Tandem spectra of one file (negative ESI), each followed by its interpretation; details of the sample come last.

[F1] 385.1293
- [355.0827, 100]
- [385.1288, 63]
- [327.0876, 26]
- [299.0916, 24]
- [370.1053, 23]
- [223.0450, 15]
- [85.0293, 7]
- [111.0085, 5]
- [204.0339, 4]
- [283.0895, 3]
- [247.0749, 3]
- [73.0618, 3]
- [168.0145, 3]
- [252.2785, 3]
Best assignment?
Ion formula C21H21O7-; adduct and structure open. Confidence 0.99. Energy setting: 27.5.
Annotated peaks: 85.0293 = C4H5O2- | 111.0085 = C5H3O3- | 327.0876 = C18H15O6- | 355.0827 = C19H15O7- | 370.1053 = C20H18O7-• | 385.1288 = C21H21O7- precursor

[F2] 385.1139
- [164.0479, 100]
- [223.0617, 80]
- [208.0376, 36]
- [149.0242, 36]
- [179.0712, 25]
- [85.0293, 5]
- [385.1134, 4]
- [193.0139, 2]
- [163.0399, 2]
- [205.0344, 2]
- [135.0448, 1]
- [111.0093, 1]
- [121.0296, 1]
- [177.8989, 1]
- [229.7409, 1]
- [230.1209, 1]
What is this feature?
C17H21O10-; most likely C17H22O10 as [M-H]-. No structure assigned. Confidence 0.99. Energy setting: 27.5.
Possible structures for C17H22O10 [M-H]- (probability): Sinapic acid O-glucoside, COc1cc(C=CC(=O)O)cc(OC)c1OC1OC(CO)C(O)C(O)C1O: 0.49 | Sinapoylhexoside, COc1cc(C=CC(=O)OC2OC(CO)C(O)C(O)C2O)cc(OC)c1O: 0.16 | none of these: 0.35
Annotated peaks: 85.0293 = C4H5O2- | 149.0242 = C8H5O3- | 164.0479 = C9H8O3-• | 179.0712 = C10H11O3- | 208.0376 = C10H8O5-• | 223.0617 = C11H11O5- | 385.1134 = C17H21O10- precursor

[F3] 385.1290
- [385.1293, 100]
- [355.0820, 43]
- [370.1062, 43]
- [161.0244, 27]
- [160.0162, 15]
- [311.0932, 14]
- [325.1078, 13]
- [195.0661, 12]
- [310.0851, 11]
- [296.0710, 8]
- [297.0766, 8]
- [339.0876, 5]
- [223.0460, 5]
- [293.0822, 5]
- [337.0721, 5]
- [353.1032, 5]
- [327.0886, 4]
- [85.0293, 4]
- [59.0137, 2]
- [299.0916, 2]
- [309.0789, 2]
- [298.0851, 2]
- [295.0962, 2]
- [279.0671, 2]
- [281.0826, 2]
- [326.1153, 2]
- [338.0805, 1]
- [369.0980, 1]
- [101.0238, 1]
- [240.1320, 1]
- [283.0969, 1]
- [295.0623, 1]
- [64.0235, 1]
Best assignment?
Ion formula C21H21O7-; adduct and structure open. Confidence 0.99. Energy setting: 27.5.
Annotated peaks: 59.0137 = C2H3O2- | 85.0293 = C4H5O2- | 161.0244 = C9H5O3- | 195.0661 = C10H11O4- | 279.0671 = C17H11O4- | 281.0826 = C17H13O4- | 293.0822 = C18H13O4- | 297.0766 = C17H13O5- | 310.0851 = C18H14O5-• | 311.0932 = C18H15O5- | 325.1078 = C19H17O5- | 327.0886 = C18H15O6- | 337.0721 = C19H13O6- | 339.0876 = C19H15O6- | 353.1032 = C20H17O6- | 355.0820 = C19H15O7- | 370.1062 = C20H18O7-• | 385.1293 = C21H21O7- precursor

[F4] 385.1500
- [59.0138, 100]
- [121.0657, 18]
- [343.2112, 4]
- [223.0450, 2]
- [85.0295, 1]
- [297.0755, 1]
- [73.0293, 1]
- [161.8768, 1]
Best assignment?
Ion formula C18H25O9-; adduct and structure open. Confidence 0.99. Energy setting: 27.5.
Annotated peaks: 59.0138 = C2H3O2- | 121.0657 = C8H9O-

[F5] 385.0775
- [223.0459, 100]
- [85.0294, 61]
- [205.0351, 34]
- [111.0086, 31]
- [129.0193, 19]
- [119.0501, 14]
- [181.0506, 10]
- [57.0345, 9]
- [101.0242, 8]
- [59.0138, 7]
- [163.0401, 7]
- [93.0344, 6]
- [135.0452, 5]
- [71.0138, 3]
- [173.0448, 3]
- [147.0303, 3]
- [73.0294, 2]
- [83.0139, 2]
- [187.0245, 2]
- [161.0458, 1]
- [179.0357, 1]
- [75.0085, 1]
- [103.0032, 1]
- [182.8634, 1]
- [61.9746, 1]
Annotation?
Ion formula C16H17O11-; adduct and structure open. Class: Organooxygen compounds. Confidence 1.00. Energy setting: 27.5.
Annotated peaks: 57.0345 = C3H5O- | 59.0138 = C2H3O2- | 85.0294 = C4H5O2- | 93.0344 = C6H5O- | 101.0242 = C4H5O3- | 111.0086 = C5H3O3- | 119.0501 = C8H7O- | 129.0193 = C5H5O4- | 135.0452 = C8H7O2- | 163.0401 = C9H7O3- | 181.0506 = C9H9O4- | 205.0351 = C7H9O7- | 223.0459 = C7H11O8-

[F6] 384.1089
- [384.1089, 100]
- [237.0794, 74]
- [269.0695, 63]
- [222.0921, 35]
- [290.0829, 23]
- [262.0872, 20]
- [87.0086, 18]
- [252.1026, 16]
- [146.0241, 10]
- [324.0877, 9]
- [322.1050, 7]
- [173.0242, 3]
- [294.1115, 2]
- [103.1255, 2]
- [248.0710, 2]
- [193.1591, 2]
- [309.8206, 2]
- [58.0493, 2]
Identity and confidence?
Best ion formula, uncertain: C20H18NO7-. Confidence 0.76. Energy setting: 27.5.
Annotated peaks: 87.0086 = C3H3O3- | 222.0921 = C15H12NO- | 237.0794 = C15H11NO2-• | 252.1026 = C16H14NO2- | 262.0872 = C17H12NO2- | 269.0695 = C15H11NO4-• | 290.0829 = C18H12NO3- | 324.0877 = C18H14NO5- | 384.1089 = C20H18NO7- precursor

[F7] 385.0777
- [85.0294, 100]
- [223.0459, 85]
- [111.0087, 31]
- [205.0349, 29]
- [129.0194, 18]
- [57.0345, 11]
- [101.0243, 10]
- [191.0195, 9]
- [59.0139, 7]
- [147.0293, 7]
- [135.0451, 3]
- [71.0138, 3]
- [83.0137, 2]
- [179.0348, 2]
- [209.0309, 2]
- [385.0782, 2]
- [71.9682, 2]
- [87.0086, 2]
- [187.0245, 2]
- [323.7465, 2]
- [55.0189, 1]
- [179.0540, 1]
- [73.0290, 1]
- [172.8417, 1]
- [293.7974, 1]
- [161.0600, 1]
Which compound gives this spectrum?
Ion formula C16H17O11-; adduct and structure open. Class: Organooxygen compounds. Confidence 1.00. Energy setting: 27.5.
Annotated peaks: 57.0345 = C3H5O- | 59.0139 = C2H3O2- | 85.0294 = C4H5O2- | 101.0243 = C4H5O3- | 111.0087 = C5H3O3- | 129.0194 = C5H5O4- | 147.0293 = C5H7O5- | 191.0195 = C6H7O7- | 205.0349 = C7H9O7- | 223.0459 = C7H11O8- | 385.0782 = C16H17O11- precursor

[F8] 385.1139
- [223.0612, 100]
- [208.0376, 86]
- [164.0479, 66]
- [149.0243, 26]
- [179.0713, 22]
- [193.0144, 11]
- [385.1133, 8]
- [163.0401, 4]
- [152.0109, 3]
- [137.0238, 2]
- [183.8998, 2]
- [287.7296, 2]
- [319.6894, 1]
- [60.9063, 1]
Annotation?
C17H21O10-; most likely C17H22O10 as [M-H]-. No structure assigned. Confidence 0.99. Energy setting: 27.5.
Possible structures for C17H22O10 [M-H]- (probability): Sinapic acid O-glucoside, COc1cc(C=CC(=O)O)cc(OC)c1OC1OC(CO)C(O)C(O)C1O: 0.49 | Sinapoylhexoside, COc1cc(C=CC(=O)OC2OC(CO)C(O)C(O)C2O)cc(OC)c1O: 0.16 | none of these: 0.35
Annotated peaks: 149.0243 = C8H5O3- | 164.0479 = C9H8O3-• | 179.0713 = C10H11O3- | 193.0144 = C9H5O5- | 208.0376 = C10H8O5-• | 223.0612 = C11H11O5- | 385.1133 = C17H21O10- precursor

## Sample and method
Species named by the depositors: Selaginella moellendorffii
Mass spectrometer: Q Exactive
Data set: Reference metabolome of Selaginella moellendorffii, several tissues, redundant spectra removed
